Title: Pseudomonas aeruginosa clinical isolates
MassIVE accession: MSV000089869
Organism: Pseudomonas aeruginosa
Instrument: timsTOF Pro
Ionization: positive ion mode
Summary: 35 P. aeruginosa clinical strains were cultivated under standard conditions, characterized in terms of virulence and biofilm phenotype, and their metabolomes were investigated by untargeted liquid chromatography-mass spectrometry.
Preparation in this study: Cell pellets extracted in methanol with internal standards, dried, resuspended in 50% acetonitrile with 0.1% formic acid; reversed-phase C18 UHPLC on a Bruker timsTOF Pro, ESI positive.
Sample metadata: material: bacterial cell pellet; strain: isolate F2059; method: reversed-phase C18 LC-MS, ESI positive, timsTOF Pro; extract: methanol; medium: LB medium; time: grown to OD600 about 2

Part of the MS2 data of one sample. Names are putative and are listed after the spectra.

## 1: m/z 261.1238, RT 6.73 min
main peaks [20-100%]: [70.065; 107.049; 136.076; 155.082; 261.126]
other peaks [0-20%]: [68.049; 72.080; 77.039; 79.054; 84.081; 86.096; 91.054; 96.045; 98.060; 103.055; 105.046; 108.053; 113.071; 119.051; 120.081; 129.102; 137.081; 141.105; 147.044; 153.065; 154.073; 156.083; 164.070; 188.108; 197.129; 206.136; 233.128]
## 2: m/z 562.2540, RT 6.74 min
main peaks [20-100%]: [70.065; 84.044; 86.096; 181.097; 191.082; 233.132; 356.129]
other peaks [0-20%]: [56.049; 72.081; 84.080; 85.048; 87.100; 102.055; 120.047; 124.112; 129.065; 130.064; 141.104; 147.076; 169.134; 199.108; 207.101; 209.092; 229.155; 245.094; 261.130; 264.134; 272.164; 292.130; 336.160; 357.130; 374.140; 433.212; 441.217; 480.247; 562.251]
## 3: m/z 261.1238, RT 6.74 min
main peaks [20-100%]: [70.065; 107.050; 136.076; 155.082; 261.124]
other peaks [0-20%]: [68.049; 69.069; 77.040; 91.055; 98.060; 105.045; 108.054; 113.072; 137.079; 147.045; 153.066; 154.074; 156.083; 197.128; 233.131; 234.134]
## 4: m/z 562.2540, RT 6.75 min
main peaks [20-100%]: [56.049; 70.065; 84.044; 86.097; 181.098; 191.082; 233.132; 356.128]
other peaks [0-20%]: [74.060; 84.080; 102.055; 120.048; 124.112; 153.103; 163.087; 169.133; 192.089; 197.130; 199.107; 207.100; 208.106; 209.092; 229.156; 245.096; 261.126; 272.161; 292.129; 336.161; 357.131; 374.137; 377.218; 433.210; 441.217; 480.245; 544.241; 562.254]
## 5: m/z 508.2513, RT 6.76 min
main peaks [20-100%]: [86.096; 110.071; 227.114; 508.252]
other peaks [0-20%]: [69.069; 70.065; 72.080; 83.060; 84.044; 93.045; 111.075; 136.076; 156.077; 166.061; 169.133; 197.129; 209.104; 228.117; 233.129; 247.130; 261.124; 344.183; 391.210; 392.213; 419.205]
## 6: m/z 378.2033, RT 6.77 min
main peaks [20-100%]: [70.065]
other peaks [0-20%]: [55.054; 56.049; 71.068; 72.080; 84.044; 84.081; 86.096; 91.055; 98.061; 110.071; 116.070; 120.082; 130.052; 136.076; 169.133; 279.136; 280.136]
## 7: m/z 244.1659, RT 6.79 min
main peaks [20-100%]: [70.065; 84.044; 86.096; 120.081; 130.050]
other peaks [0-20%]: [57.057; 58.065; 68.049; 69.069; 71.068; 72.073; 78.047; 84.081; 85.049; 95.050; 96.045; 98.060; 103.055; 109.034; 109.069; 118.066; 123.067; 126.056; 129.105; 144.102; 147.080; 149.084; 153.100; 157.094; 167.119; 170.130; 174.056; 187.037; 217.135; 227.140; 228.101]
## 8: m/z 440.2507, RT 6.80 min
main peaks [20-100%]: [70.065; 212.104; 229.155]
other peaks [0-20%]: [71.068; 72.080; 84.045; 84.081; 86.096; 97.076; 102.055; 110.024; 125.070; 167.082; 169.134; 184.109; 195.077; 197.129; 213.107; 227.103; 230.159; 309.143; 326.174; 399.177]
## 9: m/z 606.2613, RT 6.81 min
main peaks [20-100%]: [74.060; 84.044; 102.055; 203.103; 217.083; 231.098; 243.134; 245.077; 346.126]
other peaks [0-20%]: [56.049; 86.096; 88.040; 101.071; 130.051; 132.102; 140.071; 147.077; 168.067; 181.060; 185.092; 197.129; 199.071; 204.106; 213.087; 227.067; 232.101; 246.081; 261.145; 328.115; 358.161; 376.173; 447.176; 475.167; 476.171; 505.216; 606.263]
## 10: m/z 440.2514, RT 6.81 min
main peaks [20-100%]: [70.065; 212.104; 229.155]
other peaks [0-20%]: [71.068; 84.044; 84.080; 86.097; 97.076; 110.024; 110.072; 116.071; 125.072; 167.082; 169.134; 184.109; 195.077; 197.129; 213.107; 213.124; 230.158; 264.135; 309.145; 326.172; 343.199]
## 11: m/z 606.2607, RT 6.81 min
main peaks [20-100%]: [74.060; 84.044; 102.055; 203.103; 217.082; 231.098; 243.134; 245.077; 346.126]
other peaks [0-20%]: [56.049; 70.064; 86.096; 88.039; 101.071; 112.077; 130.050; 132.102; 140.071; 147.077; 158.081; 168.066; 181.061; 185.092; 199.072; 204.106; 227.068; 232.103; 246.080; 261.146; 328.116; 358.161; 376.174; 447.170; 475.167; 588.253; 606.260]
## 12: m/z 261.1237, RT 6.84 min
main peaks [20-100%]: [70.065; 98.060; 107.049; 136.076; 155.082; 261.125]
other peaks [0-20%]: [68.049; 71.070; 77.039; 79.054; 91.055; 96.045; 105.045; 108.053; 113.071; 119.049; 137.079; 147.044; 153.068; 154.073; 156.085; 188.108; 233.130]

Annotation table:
1 (261.1238): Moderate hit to cyclo(tyrosyl-prolyl), O=C1NC(Cc2ccc(O)cc2)C(=O)N2CCCC12; C14H16N2O3 as [M+H]+. The formula is firmer than the structure. Compound class: Organic acids and derivatives > Carboxylic acids and derivatives.
Annotated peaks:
m/z 70.065 C4H8N+
m/z 79.054 C6H7+
m/z 91.054 C7H7+
m/z 98.060 C5H8NO+
m/z 105.046 C6H5N2+
m/z 107.049 C7H7O+
m/z 113.071 C5H9N2O+
m/z 136.076 C8H10NO+
m/z 147.044 C9H7O2+
m/z 153.065 C7H9N2O2+
m/z 154.073 C7H10N2O2+•
m/z 155.082 C7H11N2O2+
m/z 188.108 C12H14NO+
m/z 261.126 C14H17N2O3+ (precursor)
2 (562.2540): C23H40N5O9S+; most likely C23H39N5O9S as [M+H]+. No structure assigned. Likely class: Polypeptides.
Annotated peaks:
m/z 56.049 C3H6N+
m/z 70.065 C4H8N+
m/z 72.081 C4H10N+
m/z 84.044 C4H6NO+
m/z 84.080 C5H10N+
m/z 86.096 C5H12N+
m/z 102.055 C4H8NO2+
m/z 124.112 C8H14N+
m/z 147.076 C5H11N2O3+
m/z 169.134 C9H17N2O+
m/z 181.097 C9H13N2O2+
m/z 191.082 C10H11N2O2+
m/z 199.108 C9H15N2O3+
m/z 207.101 C10H13N3O2+•
m/z 209.092 C10H13N2O3+
m/z 229.155 C11H21N2O3+
m/z 264.134 C13H18N3O3+
m/z 292.130 C14H18N3O4+
m/z 356.129 C15H22N3O5S+
m/z 433.212 C18H33N4O6S+
m/z 480.247 C22H34N5O7+
m/z 562.251 C23H40N5O9S+ (precursor)
3 (261.1238): Putatively cyclo(tyrosyl-prolyl) (C14H16N2O3, [M+H]+): O=C1NC(Cc2ccc(O)cc2)C(=O)N2CCCC12 A positional isomer or stereoisomer could give the same spectrum.
Annotated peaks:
m/z 70.065 C4H8N+ pyrrolinium (proline/pyrrolidine immonium)
m/z 98.060 C5H8NO+
m/z 105.045 C6H5N2+
m/z 107.050 C7H7O+ hydroxybenzyl
m/z 136.076 C8H10NO+ tyrosine immonium
m/z 147.045 C9H7O2+
m/z 153.066 C7H9N2O2+ (piece *C1NC(=O)C2CCCN2C1=O)
m/z 154.074 C7H10N2O2+•
m/z 155.082 C7H11N2O2+ (piece *C1NC(=O)C2CCCN2C1=O)
m/z 261.124 C14H17N2O3+ (precursor)
4 (562.2540): C23H40N5O9S+; most likely C23H39N5O9S as [M+H]+. No structure assigned. Likely class: Polypeptides.
Annotated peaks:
m/z 56.049 C3H6N+
m/z 70.065 C4H8N+
m/z 74.060 C3H8NO+
m/z 84.044 C4H6NO+
m/z 84.080 C5H10N+
m/z 86.097 C5H12N+
m/z 102.055 C4H8NO2+
m/z 120.048 C4H10NOS+
m/z 124.112 C8H14N+
m/z 153.103 C8H13N2O+
m/z 163.087 C9H11N2O+
m/z 169.133 C9H17N2O+
m/z 181.098 C9H13N2O2+
m/z 191.082 C10H11N2O2+
m/z 192.089 C8H10N5O+
m/z 197.130 C10H17N2O2+
m/z 199.107 C9H15N2O3+
m/z 207.100 C10H13N3O2+•
m/z 209.092 C10H13N2O3+
m/z 272.161 C12H22N3O4+
m/z 292.129 C14H18N3O4+
m/z 356.128 C15H22N3O5S+
m/z 374.137 C15H24N3O6S+
m/z 433.210 C21H29N4O6+
m/z 480.245 C22H34N5O7+
m/z 562.254 C23H40N5O9S+ (precursor)
5 (508.2513): C22H34N7O7+; most likely C22H33N7O7 as [M+H]+. No structure assigned. Likely class: Polypeptides.
Annotated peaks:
m/z 70.065 C4H8N+
m/z 86.096 C5H12N+
m/z 110.071 C5H8N3+
m/z 136.076 C8H10NO+
m/z 209.104 C9H13N4O2+
m/z 227.114 C9H15N4O3+
m/z 233.129 C13H17N2O2+
m/z 261.124 C14H17N2O3+
m/z 419.205 C19H27N6O5+
m/z 508.252 C22H34N7O7+ (precursor)
Candidates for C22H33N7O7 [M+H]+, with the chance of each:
CCC(C)C(NC(=O)CNC(=O)C1CCC(=O)N1)C(=O)NC(Cc1cnc[nH]1)C(=O)NC(C)C(=O)O (in silico): 0.21
something else: 0.79
6 (378.2033): C19H28N3O5+; most likely C19H27N3O5 as [M+H]+. No structure assigned.
Annotated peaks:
m/z 55.054 C4H7+
m/z 70.065 C4H8N+
m/z 72.080 C4H10N+
m/z 84.081 C5H10N+
m/z 86.096 C5H12N+
m/z 110.071 C5H8N3+
m/z 136.076 C8H10NO+
m/z 279.136 C17H17N3O+•
7 (244.1659): Best ion formula, uncertain: C11H22N3O3+.
Annotated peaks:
m/z 58.065 C3H8N+
m/z 70.065 C4H8N+
m/z 84.044 C4H6NO+
m/z 84.081 C5H10N+
m/z 86.096 C5H12N+
m/z 95.050 C6H7O+
m/z 96.045 C5H6NO+
m/z 98.060 C5H8NO+
m/z 103.055 C8H7+
m/z 118.066 C8H8N+
m/z 120.081 C8H10N+
m/z 130.050 C5H8NO3+
m/z 144.102 C7H14NO2+
m/z 147.080 C10H11O+
m/z 167.119 C9H15N2O+
8 (440.2507): C20H34N5O6+; most likely C20H33N5O6 as [M+H]+. No structure assigned.
Annotated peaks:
m/z 70.065 C4H8N+
m/z 86.096 C5H12N+
m/z 125.070 C6H9N2O+
m/z 167.082 C8H11N2O2+
m/z 184.109 C8H14N3O2+
m/z 195.077 C9H11N2O3+
m/z 212.104 C9H14N3O3+
m/z 229.155 C11H21N2O3+
9 (606.2613): C24H40N5O13+; most likely C24H39N5O13 as [M+H]+. No structure assigned. Likely class: Carboxylic acids and derivatives.
Annotated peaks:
m/z 56.049 C3H6N+
m/z 74.060 C3H8NO+
m/z 84.044 C4H6NO+
m/z 86.096 C5H12N+
m/z 88.040 C3H6NO2+
m/z 101.071 C4H9N2O+
m/z 102.055 C4H8NO2+
m/z 132.102 C6H14NO2+
m/z 140.071 C7H10NO2+
m/z 147.077 C5H11N2O3+
m/z 168.067 C8H10NO3+
m/z 181.060 C8H9N2O3+
m/z 185.092 C8H13N2O3+
m/z 197.129 C10H17N2O2+
m/z 203.103 C8H15N2O4+
m/z 213.087 C9H13N2O4+
m/z 217.083 C8H13N2O5+
m/z 227.067 C9H11N2O5+
m/z 231.098 C9H15N2O5+
m/z 243.134 C11H19N2O4+
m/z 245.077 C9H13N2O6+
m/z 261.145 C11H21N2O5+
m/z 328.115 C13H18N3O7+
m/z 346.126 C13H20N3O8+
m/z 358.161 C15H24N3O7+
m/z 376.173 C15H26N3O8+
m/z 447.176 C22H27N2O8+
m/z 475.167 C18H27N4O11+
m/z 606.263 C24H40N5O13+ (precursor)
10 (440.2514): C20H34N5O6+; most likely C20H33N5O6 as [M+H]+. No structure assigned.
Annotated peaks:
m/z 70.065 C4H8N+
m/z 86.097 C5H12N+
m/z 125.072 C6H9N2O+
m/z 167.082 C8H11N2O2+
m/z 184.109 C8H14N3O2+
m/z 195.077 C9H11N2O3+
m/z 212.104 C9H14N3O3+
m/z 229.155 C11H21N2O3+
11 (606.2607): C24H40N5O13+; most likely C24H39N5O13 as [M+H]+. No structure assigned. Likely class: Carboxylic acids and derivatives.
Annotated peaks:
m/z 56.049 C3H6N+
m/z 70.064 C4H8N+
m/z 74.060 C3H8NO+
m/z 84.044 C4H6NO+
m/z 86.096 C5H12N+
m/z 88.039 C3H6NO2+
m/z 101.071 C4H9N2O+
m/z 102.055 C4H8NO2+
m/z 112.077 C6H10NO+
m/z 130.050 C5H8NO3+
m/z 132.102 C6H14NO2+
m/z 140.071 C7H10NO2+
m/z 147.077 C5H11N2O3+
m/z 158.081 C7H12NO3+
m/z 168.066 C8H10NO3+
m/z 181.061 C8H9N2O3+
m/z 185.092 C8H13N2O3+
m/z 203.103 C8H15N2O4+
m/z 217.082 C8H13N2O5+
m/z 231.098 C9H15N2O5+
m/z 243.134 C11H19N2O4+
m/z 245.077 C9H13N2O6+
m/z 261.146 C11H21N2O5+
m/z 346.126 C13H20N3O8+
m/z 358.161 C15H24N3O7+
m/z 475.167 C18H27N4O11+
m/z 588.253 C24H38N5O12+
m/z 606.260 C24H40N5O13+ (precursor)
12 (261.1237): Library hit: cyclo(tyrosyl-prolyl); C14H16N2O3; [M+H]+; O=C1NC(Cc2ccc(O)cc2)C(=O)N2CCCC12. Compound class: Carboxylic acids and derivatives.
Annotated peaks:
m/z 70.065 C4H8N+ pyrrolinium (proline/pyrrolidine immonium)
m/z 98.060 C5H8NO+
m/z 107.049 C7H7O+ hydroxybenzyl
m/z 113.071 C5H9N2O+
m/z 119.049 C8H7O+
m/z 136.076 C8H10NO+ tyrosine immonium
m/z 147.044 C9H7O2+
m/z 154.073 C7H10N2O2+•
m/z 155.082 C7H11N2O2+ (piece *C1NC(=O)C2CCCN2C1=O)
m/z 188.108 C12H14NO+
m/z 261.125 C14H17N2O3+ (precursor)
